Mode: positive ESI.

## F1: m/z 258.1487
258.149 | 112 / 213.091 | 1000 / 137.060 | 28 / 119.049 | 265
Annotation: The ion is C16H20NO2+. Class: Benzene and substituted derivatives. Elutes at 4.7 min.
Peak assignments: 119.049: C8H7O+ loss of C8H13NO; 213.091: C14H13O2+ loss of C2H7N; 258.149: C16H20NO2+ (precursor)

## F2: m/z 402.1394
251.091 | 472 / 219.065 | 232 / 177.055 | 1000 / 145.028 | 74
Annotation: Ion C17H24NO10+, likely [M+NH4]+ of C17H20O10; structure open. Class: Cinnamic acids and derivatives. Elutes at 4.7 min.
Peak assignments: 145.028: C9H5O2+; 177.055: C10H9O3+; 219.065: C12H11O4+ loss of C5H13NO6; 251.091: C13H15O5+ loss of C4H9NO5

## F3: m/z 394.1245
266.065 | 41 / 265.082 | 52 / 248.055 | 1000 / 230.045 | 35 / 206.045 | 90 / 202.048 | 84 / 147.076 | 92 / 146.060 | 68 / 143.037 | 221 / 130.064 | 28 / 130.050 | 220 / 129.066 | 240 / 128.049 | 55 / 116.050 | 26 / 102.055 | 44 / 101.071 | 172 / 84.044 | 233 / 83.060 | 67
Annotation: Ion C17H20N3O8+, likely [M+H]+ of C17H19N3O8; structure open. Class: Carboxylic acids and derivatives. Elutes at 4.6 min.
Peak assignments: 83.060: C4H7N2+; 84.044: C4H6NO+; 101.071: C4H9N2O+; 102.055: C4H8NO2+; 128.049: C9H6N+; 129.066: C5H9N2O2+; 130.050: C5H8NO3+; 143.037: C9H5NO+•; 146.060: C9H8NO+; 147.076: C5H11N2O3+; 206.045: C10H8NO4+ loss of C7H12N2O4; 248.055: C12H10NO5+ loss of C5H10N2O3; 265.082: C12H13N2O5+ loss of C5H7NO3; 266.065: C12H12NO6+ loss of C5H8N2O2

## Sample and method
Source: Arabidopsis thaliana
Mass spectrometer: Q Exactive
Genotype: tt4-2 mutant expressing kava SPS1
Dataset: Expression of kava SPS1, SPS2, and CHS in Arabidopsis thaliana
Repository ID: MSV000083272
